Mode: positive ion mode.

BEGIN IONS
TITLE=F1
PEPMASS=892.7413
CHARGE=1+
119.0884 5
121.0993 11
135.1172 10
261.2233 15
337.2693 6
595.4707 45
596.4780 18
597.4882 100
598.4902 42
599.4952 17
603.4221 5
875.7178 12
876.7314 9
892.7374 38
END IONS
Level 3: TG 54:8 | C57H94O6 | [M+NH4]+. RT = 7.5 min CE 20.
Annotated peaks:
- 135.1172 C10H15+
- 261.2233 C18H29O+
- 595.4707 C39H63O4+
- 597.4882 C39H65O4+
- 875.7178 C57H95O6+
- 892.7374 C57H98NO6+ (precursor)

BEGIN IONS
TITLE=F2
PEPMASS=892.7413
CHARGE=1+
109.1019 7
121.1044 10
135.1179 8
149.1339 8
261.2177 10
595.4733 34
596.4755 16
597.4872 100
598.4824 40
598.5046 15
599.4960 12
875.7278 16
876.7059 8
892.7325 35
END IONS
The ion is C57H98NO6+. Class: Glycerolipids. RT = 7.5 min CE 20.
Annotated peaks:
- 109.1019 C8H13+
- 135.1179 C10H15+
- 149.1339 C11H17+
- 595.4733 C39H63O4+
- 597.4872 C39H65O4+
- 598.4824 C38H64NO4+
- 598.5046 C35H68NO6+
- 876.7059 C56H94NO6+
- 892.7325 C57H98NO6+ (precursor)

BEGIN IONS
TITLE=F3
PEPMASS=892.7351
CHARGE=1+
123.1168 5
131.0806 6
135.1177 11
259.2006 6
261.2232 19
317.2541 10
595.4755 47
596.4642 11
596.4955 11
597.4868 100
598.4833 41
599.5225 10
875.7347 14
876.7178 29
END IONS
The ion is C57H98NO6+. Class: Glycerolipids. RT = 7.5 min CE 20.
Annotated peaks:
- 123.1168 C9H15+
- 135.1177 C10H15+
- 261.2232 C18H29O+
- 595.4755 C39H63O4+
- 596.4642 C38H62NO4+
- 597.4868 C39H65O4+
- 598.4833 C38H64NO4+

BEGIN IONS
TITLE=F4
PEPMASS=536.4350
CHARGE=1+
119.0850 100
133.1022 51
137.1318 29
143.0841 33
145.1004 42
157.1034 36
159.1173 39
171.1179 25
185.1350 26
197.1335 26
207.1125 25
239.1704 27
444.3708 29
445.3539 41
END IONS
Formula only (level 4): ion C40H56+; adduct uncertain. RT = 7.6 min CE 20.
Annotated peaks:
- 119.0850 C9H11+
- 133.1022 C10H13+
- 137.1318 C10H17+
- 143.0841 C11H11+
- 145.1004 C11H13+
- 159.1173 C12H15+
- 171.1179 C13H15+
- 197.1335 C15H17+

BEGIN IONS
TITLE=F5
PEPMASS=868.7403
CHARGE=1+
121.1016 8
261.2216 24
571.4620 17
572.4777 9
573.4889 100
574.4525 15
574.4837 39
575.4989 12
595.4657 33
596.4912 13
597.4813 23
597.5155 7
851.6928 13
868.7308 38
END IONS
The ion is C55H98NO6+. Class: Glycerolipids. RT = 7.7 min CE 20.
Annotated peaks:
- 121.1016 C9H13+
- 261.2216 C18H29O+
- 573.4889 C37H65O4+
- 574.4525 C35H60NO5+
- 574.4837 C36H64NO4+
- 575.4989 C37H67O4+
- 595.4657 C39H63O4+
- 596.4912 C35H66NO6+
- 597.4813 C39H65O4+
- 597.5155 C36H69O6+
- 868.7308 C55H98NO6+ (precursor)

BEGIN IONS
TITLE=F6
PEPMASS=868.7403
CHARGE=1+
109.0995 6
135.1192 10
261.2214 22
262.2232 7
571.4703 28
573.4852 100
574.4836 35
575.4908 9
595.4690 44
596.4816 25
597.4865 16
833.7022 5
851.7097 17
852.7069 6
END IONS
The ion is C55H98NO6+. Class: Glycerolipids. RT = 7.7 min CE 20.
Annotated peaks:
- 109.0995 C8H13+
- 261.2214 C18H29O+
- 571.4703 C37H63O4+
- 573.4852 C37H65O4+
- 574.4836 C36H64NO4+
- 595.4690 C39H63O4+
- 597.4865 C39H65O4+
- 833.7022 C55H93O5+
- 851.7097 C55H95O6+
- 852.7069 C54H94NO6+

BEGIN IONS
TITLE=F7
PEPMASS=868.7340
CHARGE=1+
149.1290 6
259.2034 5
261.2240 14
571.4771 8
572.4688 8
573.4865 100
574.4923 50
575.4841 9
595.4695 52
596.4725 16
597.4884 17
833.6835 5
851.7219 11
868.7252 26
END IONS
[M+NH4]+ of TG 52:6, C55H94O6 (rule-based lipid annotation). RT = 7.7 min CE 20.
Annotated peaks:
- 259.2034 C18H27O+
- 261.2240 C18H29O+
- 571.4771 C37H63O4+
- 572.4688 C36H62NO4+
- 573.4865 C37H65O4+
- 595.4695 C39H63O4+
- 597.4884 C39H65O4+
- 851.7219 C55H95O6+

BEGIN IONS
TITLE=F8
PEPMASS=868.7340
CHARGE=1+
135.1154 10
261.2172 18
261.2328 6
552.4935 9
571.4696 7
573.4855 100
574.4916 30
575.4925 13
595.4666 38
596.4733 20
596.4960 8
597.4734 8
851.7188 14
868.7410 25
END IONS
Lipid: TG 52:6 (C55H94O6, [M+NH4]+). RT = 7.7 min CE 20.
Annotated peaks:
- 135.1154 C10H15+
- 552.4935 C34H66NO4+
- 571.4696 C37H63O4+
- 573.4855 C37H65O4+
- 595.4666 C39H63O4+
- 596.4733 C38H62NO4+
- 851.7188 C55H95O6+
- 868.7410 C55H98NO6+ (precursor)

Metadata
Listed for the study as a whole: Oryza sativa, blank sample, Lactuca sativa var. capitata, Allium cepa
Acquired on: Waters Xevo G2 Q-Tof
This injection: organism: Benincasa hispida; tissue: pericarp
Dataset: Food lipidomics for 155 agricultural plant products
